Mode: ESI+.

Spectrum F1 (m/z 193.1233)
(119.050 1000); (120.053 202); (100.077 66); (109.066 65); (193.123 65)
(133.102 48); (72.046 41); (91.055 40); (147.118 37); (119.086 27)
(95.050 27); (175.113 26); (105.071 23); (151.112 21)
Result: Ion formula C12H17O2+; adduct and structure open. Confidence 1.00. Retention time: 9.5 min.

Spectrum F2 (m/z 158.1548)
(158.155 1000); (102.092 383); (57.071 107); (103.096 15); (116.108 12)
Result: Fragments: 102.092 C5H12NO+, 57.071 C4H9+. Ion C9H20NO+, likely [M+H]+ of C9H19NO; structure open. Confidence 0.98. Retention time: 9.5 min.

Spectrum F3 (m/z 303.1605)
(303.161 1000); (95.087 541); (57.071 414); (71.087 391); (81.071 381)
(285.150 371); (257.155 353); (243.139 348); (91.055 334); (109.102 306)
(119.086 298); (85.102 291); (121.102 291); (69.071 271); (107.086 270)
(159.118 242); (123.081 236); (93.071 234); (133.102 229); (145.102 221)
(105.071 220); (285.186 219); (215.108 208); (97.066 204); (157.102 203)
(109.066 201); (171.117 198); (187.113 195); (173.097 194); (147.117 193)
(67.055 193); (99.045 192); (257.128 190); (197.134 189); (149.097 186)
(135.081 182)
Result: Ion formula C18H23O4+; adduct and structure open. Confidence 0.98. Retention time: 9.5 min.

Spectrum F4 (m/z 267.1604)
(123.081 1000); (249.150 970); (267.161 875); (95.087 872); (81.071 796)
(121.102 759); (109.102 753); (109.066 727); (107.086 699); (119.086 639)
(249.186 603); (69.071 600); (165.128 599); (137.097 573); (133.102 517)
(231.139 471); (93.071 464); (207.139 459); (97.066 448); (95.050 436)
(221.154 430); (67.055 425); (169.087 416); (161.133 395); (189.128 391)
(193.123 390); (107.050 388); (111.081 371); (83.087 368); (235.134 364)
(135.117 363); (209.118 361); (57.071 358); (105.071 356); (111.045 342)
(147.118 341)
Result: Peaks explained: 249.150 C15H21O3+, 95.087 C7H11+, 81.071 C6H9+. Ion formula C15H23O4+; adduct and structure open. Confidence 1.00. Retention time: 9.5 min.
Structure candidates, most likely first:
- Dihydroartemisinin, CC1CCC2C(C)C(O)OC3OC4(C)CCC1C32OO4 as [M+H-H2O]+ (12%)
- CC1=COC2OC3(C)CCC4C(C)CCC1C24OO3 as [M+H]+ (3%)
- not listed (85%)

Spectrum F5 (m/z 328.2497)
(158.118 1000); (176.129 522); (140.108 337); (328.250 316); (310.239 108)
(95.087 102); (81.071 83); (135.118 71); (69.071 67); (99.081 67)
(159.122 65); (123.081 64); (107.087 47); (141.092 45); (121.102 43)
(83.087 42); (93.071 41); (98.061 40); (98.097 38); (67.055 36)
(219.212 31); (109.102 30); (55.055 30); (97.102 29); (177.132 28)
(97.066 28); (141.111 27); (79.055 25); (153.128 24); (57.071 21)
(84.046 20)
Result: Main product ions: 176.129 C8H18NO3+, 158.118 C8H16NO2+. [M+H]+ of C18H33NO4; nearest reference CC(C)CC1NC(=O)CCCCCCCC(C)OC(=O)CC1O, or a close isomer. Retention time: 9.5 min.

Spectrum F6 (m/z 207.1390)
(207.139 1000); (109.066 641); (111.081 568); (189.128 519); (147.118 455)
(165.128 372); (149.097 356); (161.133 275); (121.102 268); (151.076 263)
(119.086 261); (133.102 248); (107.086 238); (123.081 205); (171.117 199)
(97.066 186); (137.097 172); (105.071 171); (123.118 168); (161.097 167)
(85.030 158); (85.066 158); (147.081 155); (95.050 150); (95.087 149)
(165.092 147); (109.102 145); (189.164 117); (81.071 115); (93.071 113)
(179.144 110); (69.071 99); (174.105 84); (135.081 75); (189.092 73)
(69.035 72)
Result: Ion formula C13H19O2+; adduct and structure open. Confidence 1.00. Possibly an in-source product of F4. Retention time: 9.5 min.

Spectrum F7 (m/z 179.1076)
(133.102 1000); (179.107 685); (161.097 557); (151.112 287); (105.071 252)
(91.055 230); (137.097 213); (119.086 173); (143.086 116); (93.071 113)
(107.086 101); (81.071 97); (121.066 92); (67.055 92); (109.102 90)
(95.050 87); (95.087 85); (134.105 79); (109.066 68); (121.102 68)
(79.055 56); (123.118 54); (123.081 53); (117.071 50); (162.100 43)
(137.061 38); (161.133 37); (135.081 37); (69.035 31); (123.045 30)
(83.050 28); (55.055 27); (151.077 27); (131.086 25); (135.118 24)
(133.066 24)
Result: Ion formula C11H15O2+; adduct and structure open. Confidence 1.00. Retention time: 9.5 min.

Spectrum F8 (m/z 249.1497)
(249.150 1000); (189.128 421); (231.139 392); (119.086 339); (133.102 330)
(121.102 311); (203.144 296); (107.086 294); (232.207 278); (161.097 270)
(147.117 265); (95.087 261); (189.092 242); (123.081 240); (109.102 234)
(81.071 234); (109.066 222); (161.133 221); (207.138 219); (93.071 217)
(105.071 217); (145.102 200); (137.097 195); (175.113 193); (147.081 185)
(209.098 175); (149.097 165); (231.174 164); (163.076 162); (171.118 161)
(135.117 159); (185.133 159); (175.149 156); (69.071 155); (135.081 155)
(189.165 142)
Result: Fragments: 231.139 C15H19O2+, 189.128 C13H17O+, 119.086 C9H11+. Ion formula C15H21O3+; adduct and structure open. Confidence 1.00. Retention time: 9.5 min.

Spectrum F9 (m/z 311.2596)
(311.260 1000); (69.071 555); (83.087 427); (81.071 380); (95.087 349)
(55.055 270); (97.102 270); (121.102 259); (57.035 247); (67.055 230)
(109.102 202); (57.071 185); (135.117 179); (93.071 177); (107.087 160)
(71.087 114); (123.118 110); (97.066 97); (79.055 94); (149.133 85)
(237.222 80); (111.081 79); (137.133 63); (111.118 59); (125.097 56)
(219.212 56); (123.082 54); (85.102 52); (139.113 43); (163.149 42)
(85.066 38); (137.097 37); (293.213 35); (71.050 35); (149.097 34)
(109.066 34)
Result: Ion formula C19H35O3+; adduct and structure open. Likely class: Glycerolipids. Possibly formed in the source. Confidence 1.00. Retention time: 9.6 min.

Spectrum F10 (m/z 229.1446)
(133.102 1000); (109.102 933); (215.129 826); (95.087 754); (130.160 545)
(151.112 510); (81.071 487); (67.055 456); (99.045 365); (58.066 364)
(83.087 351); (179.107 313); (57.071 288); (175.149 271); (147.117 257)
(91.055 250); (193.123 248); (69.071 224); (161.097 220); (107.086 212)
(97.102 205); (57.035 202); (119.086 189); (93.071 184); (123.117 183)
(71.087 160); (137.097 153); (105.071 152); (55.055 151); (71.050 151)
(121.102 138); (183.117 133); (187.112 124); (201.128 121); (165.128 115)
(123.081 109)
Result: Assigned ions: 215.129 C11H19O4+, 151.112 C10H15O+, 109.102 C8H13+, 95.087 C7H11+. Ion C12H21O4+, likely [M+H]+ of C12H20O4; structure open. Confidence 0.97. Retention time: 9.6 min.

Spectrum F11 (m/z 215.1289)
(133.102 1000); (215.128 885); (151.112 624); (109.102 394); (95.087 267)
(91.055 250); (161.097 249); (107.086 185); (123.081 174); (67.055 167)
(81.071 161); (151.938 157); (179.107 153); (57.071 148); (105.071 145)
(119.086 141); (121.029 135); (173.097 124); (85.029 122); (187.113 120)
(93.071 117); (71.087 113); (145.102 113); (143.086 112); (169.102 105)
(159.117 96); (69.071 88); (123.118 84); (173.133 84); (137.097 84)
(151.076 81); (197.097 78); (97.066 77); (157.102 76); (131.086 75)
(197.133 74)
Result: Ion formula C11H19O4+; adduct and structure open. Confidence 1.00. Co-elutes with F10, which gives this ion as a fragment: possibly formed in the source. Retention time: 9.6 min.

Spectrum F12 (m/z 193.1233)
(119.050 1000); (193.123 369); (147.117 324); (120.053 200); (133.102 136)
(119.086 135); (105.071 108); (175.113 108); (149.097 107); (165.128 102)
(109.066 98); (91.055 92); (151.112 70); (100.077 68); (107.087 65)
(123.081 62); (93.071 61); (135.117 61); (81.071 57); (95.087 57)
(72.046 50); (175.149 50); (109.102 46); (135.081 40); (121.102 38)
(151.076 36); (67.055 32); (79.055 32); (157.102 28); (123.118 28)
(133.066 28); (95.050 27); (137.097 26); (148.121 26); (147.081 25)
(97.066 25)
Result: Fragment formulas: 175.113 C12H15O+, 149.097 C10H13O+, 147.117 C11H15+, 119.086 C9H11+, 119.050 C8H7O+, 105.071 C8H9+. Ion formula C12H17O2+; adduct and structure open. Confidence 1.00. Retention time: 9.6 min.

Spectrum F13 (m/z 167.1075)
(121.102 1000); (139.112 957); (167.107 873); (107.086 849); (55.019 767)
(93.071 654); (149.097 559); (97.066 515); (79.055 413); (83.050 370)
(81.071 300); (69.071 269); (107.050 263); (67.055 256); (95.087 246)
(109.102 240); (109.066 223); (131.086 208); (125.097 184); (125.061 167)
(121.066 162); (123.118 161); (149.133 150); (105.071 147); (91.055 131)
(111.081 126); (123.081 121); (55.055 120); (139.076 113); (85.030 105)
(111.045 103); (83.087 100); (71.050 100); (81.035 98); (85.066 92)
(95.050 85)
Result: Fragments: 149.097 C10H13O+, 139.112 C9H15O+, 107.086 C8H11+, 97.066 C6H9O+, 93.071 C7H9+, 55.019 C3H3O+. Ion formula C10H15O2+; adduct and structure open. Confidence 1.00. Retention time: 9.7 min.

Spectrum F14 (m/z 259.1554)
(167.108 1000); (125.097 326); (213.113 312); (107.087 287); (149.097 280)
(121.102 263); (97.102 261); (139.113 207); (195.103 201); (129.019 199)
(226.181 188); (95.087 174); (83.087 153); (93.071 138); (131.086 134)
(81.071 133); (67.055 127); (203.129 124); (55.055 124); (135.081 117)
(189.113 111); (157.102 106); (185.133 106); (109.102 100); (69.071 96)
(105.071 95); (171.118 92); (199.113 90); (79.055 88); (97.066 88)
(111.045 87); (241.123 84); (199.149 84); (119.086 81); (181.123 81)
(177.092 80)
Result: Ion C13H23O5+, likely [M+H]+ of C13H22O5; structure open. Confidence 0.98. Retention time: 9.7 min.

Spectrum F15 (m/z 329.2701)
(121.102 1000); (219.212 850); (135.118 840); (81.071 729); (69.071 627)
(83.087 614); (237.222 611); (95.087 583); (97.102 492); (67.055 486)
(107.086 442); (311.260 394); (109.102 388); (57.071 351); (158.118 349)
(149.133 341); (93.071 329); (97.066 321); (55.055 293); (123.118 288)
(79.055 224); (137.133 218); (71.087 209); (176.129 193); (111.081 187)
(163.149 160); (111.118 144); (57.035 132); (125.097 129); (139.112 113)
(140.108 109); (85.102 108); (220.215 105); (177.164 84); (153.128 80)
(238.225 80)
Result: Ion formula C19H37O4+; adduct and structure open. Confidence 1.00. Retention time: 9.7 min.

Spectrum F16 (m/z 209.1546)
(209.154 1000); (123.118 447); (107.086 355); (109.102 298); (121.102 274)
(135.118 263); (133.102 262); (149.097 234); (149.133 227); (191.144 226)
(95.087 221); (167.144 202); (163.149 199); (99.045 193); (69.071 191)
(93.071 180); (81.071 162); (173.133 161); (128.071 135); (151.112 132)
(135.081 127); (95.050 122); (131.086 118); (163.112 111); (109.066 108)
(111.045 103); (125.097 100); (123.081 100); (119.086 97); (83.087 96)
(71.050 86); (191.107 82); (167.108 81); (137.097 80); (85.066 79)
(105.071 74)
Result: Ion formula C13H21O2+; adduct and structure open. Confidence 1.00. Retention time: 9.7 min.

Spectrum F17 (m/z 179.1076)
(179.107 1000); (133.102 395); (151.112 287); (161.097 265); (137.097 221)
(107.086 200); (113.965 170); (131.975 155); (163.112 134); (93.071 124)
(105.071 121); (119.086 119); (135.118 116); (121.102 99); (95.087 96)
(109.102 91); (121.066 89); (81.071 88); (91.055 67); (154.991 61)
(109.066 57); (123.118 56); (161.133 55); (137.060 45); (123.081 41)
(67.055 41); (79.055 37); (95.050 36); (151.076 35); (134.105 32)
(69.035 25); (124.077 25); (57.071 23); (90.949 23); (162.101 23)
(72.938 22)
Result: Fragments: 161.097 C11H13O+, 151.112 C10H15O+, 137.097 C9H13O+, 107.086 C8H11+, 105.071 C8H9+, 93.071 C7H9+. Ion formula C11H15O2+; adduct and structure open. Confidence 1.00. Retention time: 9.7 min.

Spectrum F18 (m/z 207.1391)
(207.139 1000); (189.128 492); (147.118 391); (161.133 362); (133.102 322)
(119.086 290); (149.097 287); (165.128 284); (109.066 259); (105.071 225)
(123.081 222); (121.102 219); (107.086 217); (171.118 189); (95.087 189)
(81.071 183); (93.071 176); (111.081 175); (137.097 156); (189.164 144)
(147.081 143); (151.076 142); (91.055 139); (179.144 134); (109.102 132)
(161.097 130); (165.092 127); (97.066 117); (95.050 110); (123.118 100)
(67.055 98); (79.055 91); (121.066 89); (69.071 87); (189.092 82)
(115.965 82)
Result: Fragment formulas: 189.128 C13H17O+, 147.118 C11H15+. Ion formula C13H19O2+; adduct and structure open. Confidence 1.00. Retention time: 9.7 min.

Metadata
Source given for the study: environmental samples
Study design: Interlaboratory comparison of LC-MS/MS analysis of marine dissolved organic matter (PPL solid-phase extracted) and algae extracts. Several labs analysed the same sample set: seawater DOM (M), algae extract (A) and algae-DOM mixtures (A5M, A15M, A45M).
Sample metadata: material: algae extract 45% in marine DOM; extract: PPL solid-phase extraction; method: laboratory 12
Title: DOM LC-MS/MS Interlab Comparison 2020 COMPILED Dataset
